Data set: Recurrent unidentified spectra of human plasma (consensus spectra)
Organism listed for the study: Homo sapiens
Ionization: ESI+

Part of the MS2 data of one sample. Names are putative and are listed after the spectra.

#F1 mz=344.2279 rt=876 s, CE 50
56.964,0.082
84.959,0.108
87.043,0.043 (C4H7O2+)
89.059,1.000 (C4H9O2+)
133.085,0.059 (C6H13O3+)
176.938,0.112
194.948,0.069
202.954,0.059
210.921,0.043
220.964,0.062
#F2 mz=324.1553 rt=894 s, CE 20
180.077,0.072 (C8H10N3O2+)
224.067,1.000 (C9H10N3O4+)
225.070,0.049
#F3 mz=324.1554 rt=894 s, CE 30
62.982,0.057
95.061,0.215 (C5H7N2+)
111.055,0.058 (C5H7N2O+)
152.082,0.163 (C7H10N3O+)
178.061,0.228 (C8H8N3O2+)
180.077,0.399 (C8H10N3O2+)
224.067,1.000 (C9H10N3O4+)
225.070,0.043
#F4 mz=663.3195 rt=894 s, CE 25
86.096,1.000 (C5H12N+)
132.101,0.054 (C6H14NO2+)
161.091,0.062 (C6H13N2O3+)
171.076,0.074 (C7H11N2O3+)
185.055,0.081 (C7H9N2O4+)
189.087,0.549 (C7H13N2O4+)
215.139,0.216 (C10H19N2O3+)
219.133,0.197 (C9H19N2O4+)
231.061,0.292 (C8H11N2O6+)
284.160,0.156 (C13H22N3O4+)
298.139,0.068 (C13H20N3O5+)
302.171,0.109 (C13H24N3O5+)
314.098,0.058 (C12H16N3O7+)
316.150,0.251 (C13H22N3O6+)
318.093,0.058 (C11H16N3O8+)
320.181,0.496 (C13H26N3O6+)
332.108,0.158 (C12H18N3O8+)
344.145,0.404 (C14H22N3O7+)
399.187,0.089
417.197,0.240
427.181,0.221
445.192,0.622
446.196,0.066
469.193,0.054
496.203,0.125 (C20H34NO13+)
514.214,0.232 (C21H32N5O10+)
532.225,0.112 (C21H34N5O11+)
627.298,0.070 (C27H43N6O11+)
#F5 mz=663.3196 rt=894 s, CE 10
178.229,0.010
320.181,0.030 (C13H26N3O6+)
344.145,0.006 (C14H22N3O7+)
445.192,0.054
514.214,0.007 (C21H32N5O10+)
532.224,0.033 (C21H34N5O11+)
645.307,0.008
663.319,1.000 (C27H47N6O13+ (precursor))
#F6 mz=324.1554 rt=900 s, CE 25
95.061,0.060 (C5H7N2+)
152.082,0.055 (C7H10N3O+)
178.061,0.062 (C8H8N3O2+)
180.077,0.188 (C8H10N3O2+)
224.067,1.000 (C9H10N3O4+)
225.070,0.048
#F7 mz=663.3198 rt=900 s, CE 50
60.044,0.047 (C2H6NO+)
69.069,0.079 (C5H9+)
70.028,0.070 (C3H4NO+)
70.064,0.047 (C4H8N+)
74.060,0.102 (C3H8NO+)
86.096,1.000 (C5H12N+)
88.039,0.120 (C3H6NO2+)
116.070,0.058 (C5H10NO2+)
130.049,0.077 (C5H8NO3+)
132.101,0.062 (C6H14NO2+)
158.044,0.086 (C6H8NO4+)
161.092,0.080 (C6H13N2O3+)
185.055,0.124 (C7H9N2O4+)
201.123,0.054 (C9H17N2O3+)
203.066,0.050 (C7H11N2O5+)
231.060,0.073 (C8H11N2O6+)
#F8 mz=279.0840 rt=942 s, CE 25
56.965,0.045
57.070,0.073 (C4H9+)
71.086,0.068 (C5H11+)
80.948,0.047
81.070,0.041 (C6H9+)
149.023,1.000 (C8H5O3+)
179.070,0.098 (C10H11O3+)
193.086,0.078 (C11H13O3+)
239.091,0.095 (C12H15O5+)
251.059,0.145
252.062,0.063
261.073,0.581 (C12H14NaO5+)
269.070,0.115
270.073,0.055
279.084,0.611 (C12H16NaO6+ (precursor))
#F9 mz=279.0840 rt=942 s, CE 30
56.965,0.102
57.070,0.085 (C4H9+)
71.086,0.071 (C5H11+)
80.948,0.057
81.070,0.049 (C6H9+)
95.086,0.048 (C7H11+)
149.023,1.000 (C8H5O3+)
179.070,0.097 (C10H11O3+)
193.086,0.083 (C11H13O3+)
239.091,0.041 (C12H15O5+)
251.059,0.104
261.073,0.115 (C12H14NaO5+)
269.070,0.082
279.083,0.084 (C12H16NaO6+ (precursor))
#F10 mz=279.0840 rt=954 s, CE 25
56.964,0.049
57.069,0.057 (C4H9+)
80.947,0.159
81.069,0.082 (C6H9+)
84.959,0.052
95.085,0.081 (C7H11+)
109.101,0.048 (C8H13+)
149.023,0.382 (C8H5O3+)
179.070,0.084 (C10H11O3+)
192.911,0.077
193.086,0.064 (C11H13O3+)
210.921,0.061
213.923,0.078
214.922,0.086
215.059,0.055
219.898,0.073
233.069,0.142
237.908,0.345
239.091,0.076 (C12H15O5+)
251.059,0.246
252.063,0.091
255.053,0.053
255.882,0.255
255.919,0.051
261.073,1.000 (C12H14NaO5+)
262.077,0.066
269.069,0.083
279.084,1.000 (C12H16NaO6+ (precursor))
#F11 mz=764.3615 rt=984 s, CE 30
70.065,0.389 (C4H8N+)
86.060,0.100 (C4H8NO+)
112.076,0.079 (C6H10NO+)
114.055,0.083 (C5H8NO2+)
120.081,0.111 (C8H10N+)
142.050,0.175 (C6H8NO3+)
171.076,0.229 (C7H11N2O3+)
185.092,0.148 (C8H13N2O3+)
211.108,0.109 (C10H15N2O3+)
263.139,1.000 (C14H19N2O3+)
264.143,0.070
268.129,0.208 (C12H18N3O4+)
290.150,0.140 (C15H20N3O3+)
318.145,0.294 (C16H20N3O4+)
350.171,0.294 (C17H24N3O5+)
377.182,0.229
387.166,0.369 (C19H23N4O5+)
387.203,0.444
405.177,0.535
415.197,0.436
456.224,0.078
474.234,0.255
484.219,0.283
502.229,0.646 (C24H32N5O7+)
503.232,0.116
617.293,0.090 (C29H41N6O9+)
667.308,0.225 (C33H43N6O9+)
764.361,0.720 (C38H50N7O10+ (precursor))
#F12 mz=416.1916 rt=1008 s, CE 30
89.059,0.076 (C4H9O2+)
119.085,0.044 (C9H11+)
141.018,0.049 (C6H5O4+)
159.117,1.000 (C12H15+)
160.120,0.072
205.122,0.045 (C13H17O2+)
363.144,0.083 (C19H23O7+)
#F13 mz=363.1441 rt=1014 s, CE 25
141.018,0.048 (C6H5O4+)
159.116,1.000 (C12H15+)
160.120,0.065
#F14 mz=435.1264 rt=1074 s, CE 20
119.009,0.017
140.143,0.020
163.132,0.018
259.094,0.036 (C13H16NaO4+)
417.115,0.421 (C19H22NaO9+)
418.118,0.048
435.126,1.000 (C19H24NaO10+ (precursor))
#F15 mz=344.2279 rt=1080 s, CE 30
72.081,0.055
87.044,0.051 (C4H7O2+)
89.060,1.000 (C4H9O2+)
90.063,0.087
100.112,0.061
133.086,0.421 (C6H13O3+)
177.112,0.051 (C8H17O4+)
232.927,0.045
245.070,0.074
323.017,0.127
#F16 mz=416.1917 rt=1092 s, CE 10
133.085,0.056 (C6H13O3+)
147.079,0.073 (C10H11O+)
159.116,0.093 (C12H15+)
187.111,0.062 (C13H15O+)
205.122,0.951 (C13H17O2+)
206.125,0.075
345.133,0.104 (C19H21O6+)
357.076,0.054
363.144,1.000 (C19H23O7+)
364.147,0.123
375.049,0.049
375.086,0.202
393.060,0.062
416.192,0.234 (C19H30NO9+ (precursor))
#F17 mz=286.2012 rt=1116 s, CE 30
56.965,0.408
57.070,0.082 (C4H9+)
84.960,0.352
86.097,1.000 (C5H12N+)
93.070,0.157 (C7H9+)
95.086,0.800 (C7H11+)
100.039,0.088 (C4H6NO2+)
102.970,0.109
109.101,0.183 (C8H13+)
119.086,0.091 (C9H11+)
132.102,0.290 (C6H14NO2+)
137.096,0.085 (C9H13O+)
146.045,0.165 (C5H8NO4+)
156.102,0.232 (C8H14NO2+)
175.064,0.118
180.175,0.192 (C12H22N+)
197.012,0.195
198.185,0.660 (C12H24NO+)
199.064,0.218
202.107,0.153 (C9H16NO4+)
215.023,0.109
217.075,0.463
222.991,0.159
226.180,0.434 (C13H24NO2+)
235.085,0.170
240.196,0.309 (C14H26NO2+)
241.002,0.347
244.191,0.089 (C13H26NO3+)
#F18 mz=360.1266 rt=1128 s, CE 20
249.127,0.363 (C18H17O+)
276.954,0.051
280.170,0.836 (C19H22NO+)
281.173,0.091
329.084,0.142 (C18H17O4S+)
360.126,1.000 (C19H22NO4S+ (precursor))
#F19 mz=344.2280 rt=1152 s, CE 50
56.964,0.096
84.959,0.104
86.060,0.123
87.043,0.043 (C4H7O2+)
89.059,1.000 (C4H9O2+)
133.085,0.053 (C6H13O3+)
176.938,0.069
273.167,0.045
#F20 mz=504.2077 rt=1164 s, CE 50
151.075,0.080 (C9H11O2+)
153.054,0.109 (C8H9O3+)
154.062,0.054
169.085,0.079 (C9H13O3+)
182.057,0.044
197.080,1.000 (C10H13O4+)
198.083,0.059
#F21 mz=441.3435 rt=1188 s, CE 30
100.112,0.053 (C6H14N+)
128.071,0.062 (C6H10NO2+)
170.154,0.099 (C10H20NO+)
197.165,0.047 (C11H21N2O+)
198.149,1.000 (C11H20NO2+)
199.152,0.078
209.165,0.144 (C12H21N2O+)
210.149,0.933 (C12H20NO2+)
211.152,0.083
227.176,0.197 (C12H23N2O2+)
228.160,0.189 (C12H22NO3+)
244.202,0.320 (C12H26N3O2+)
297.254,0.333 (C17H33N2O2+)
298.257,0.045
314.280,0.235 (C17H36N3O2+)
336.228,0.148
337.212,0.238
354.239,0.113 (C18H32N3O4+)
423.333,0.065 (C23H43N4O3+)
424.316,0.212 (C23H42N3O4+)
425.320,0.041
441.344,0.114 (C23H45N4O4+ (precursor))
#F22 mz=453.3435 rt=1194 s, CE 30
100.111,0.136 (C6H14N+)
128.070,0.068 (C6H10NO2+)
182.153,0.098 (C11H20NO+)
209.164,0.142 (C12H21N2O+)
210.148,1.000 (C12H20NO2+)
211.152,0.094
226.191,0.080 (C12H24N3O+)
227.175,0.202 (C12H23N2O2+)
228.159,0.113 (C12H22NO3+)
276.727,0.466
277.229,0.139
326.280,0.052 (C18H36N3O2+)
331.254,0.080
336.228,0.091 (C18H30N3O3+)
337.211,0.074 (C18H29N2O4+)
339.767,0.057
340.259,0.206 (C18H34N3O3+)
340.760,0.070
343.306,0.118 (C18H39N4O2+)
380.806,0.061
389.811,0.576
390.313,0.249
390.815,0.051
435.333,0.058 (C24H43N4O3+)
444.338,0.227
444.840,0.125
453.342,0.288 (C24H45N4O4+ (precursor))

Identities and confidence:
F1 (344.2279): heptaethylene glycol, OCCOCCOCCOCCOCCOCCOCCO; C14H30O8, [M+NH4]+. No standard was run.
Possible structures for C14H30O8 [M+NH4]+ (probability): heptaethylene glycol, OCCOCCOCCOCCOCCOCCOCCO 1.00 | other 0.00
F2 (324.1553): The ion is C15H22N3O5+.
F3 (324.1554): The ion is C15H22N3O5+.
F4 (663.3195): C27H47N6O13+; most likely C27H46N6O13 as [M+H]+. No structure assigned.
F5 (663.3196): C27H47N6O13+; most likely C27H46N6O13 as [M+H]+. No structure assigned.
F6 (324.1554): The ion is C15H22N3O5+.
F7 (663.3198): The ion is C27H47N6O13+.
F8 (279.0840): C12H16NaO6+; most likely C12H16O6 as [M+Na]+. No structure assigned.
F9 (279.0840): C12H16NaO6+; most likely C12H16O6 as [M+Na]+. No structure assigned.
F10 (279.0840): C12H16NaO6+; most likely C12H16O6 as [M+Na]+. No structure assigned.
F11 (764.3615): C38H50N7O10+; most likely C38H49N7O10 as [M+H]+. No structure assigned.
F12 (416.1916): C19H30NO9+; most likely C19H26O9 as [M+NH4]+. No structure assigned.
F13 (363.1441): The ion is C19H23O7+.
F14 (435.1264): The ion is C19H24NaO10+.
F15 (344.2279): heptaethylene glycol, OCCOCCOCCOCCOCCOCCOCCO; C14H30O8, [M+NH4]+. No standard was run. Class: Organooxygen compounds.
Possible structures for C14H30O8 [M+NH4]+ (probability): heptaethylene glycol, OCCOCCOCCOCCOCCOCCOCCO 0.90 | other 0.10
F16 (416.1917): C19H30NO9+; most likely C19H26O9 as [M+NH4]+. No structure assigned.
F17 (286.2012): The ion is C15H28NO4+. Class: Carboxylic acids and derivatives.
F18 (360.1266): C19H22NO4S+; most likely C19H21NO4S as [M+H]+. No structure assigned.
Possible structures for C19H21NO4S [M+H]+ (probability): CNCCC=C1c2ccccc2CCc2ccc(OS(=O)(=O)O)cc21 (in silico) 0.13 | CNCCC=C1c2ccccc2CCc2cc(OS(=O)(=O)O)ccc21 (in silico) 0.07 | other 0.80
F19 (344.2280): heptaethylene glycol, OCCOCCOCCOCCOCCOCCOCCO; C14H30O8, [M+NH4]+. No standard was run.
Possible structures for C14H30O8 [M+NH4]+ (probability): heptaethylene glycol, OCCOCCOCCOCCOCCOCCOCCO 0.90 | other 0.10
F20 (504.2077): C22H34NO12+; most likely C22H30O12 as [M+NH4]+. No structure assigned.
F21 (441.3435): C23H45N4O4+; most likely C23H44N4O4 as [M+H]+. No structure assigned.
F22 (453.3435): C24H45N4O4+; most likely C24H44N4O4 as [M+H]+. No structure assigned.
Possible structures for C24H44N4O4 [M+H]+ (probability): O=C1CCCCC(=O)NCCCCCCNC(=O)CCCCC(=O)NCCCCCCN1 0.45 | O=C1CCCCCNC(=O)CCCCCNC(=O)CCCCCNC(=O)CCCCCN1 0.05 | other 0.50
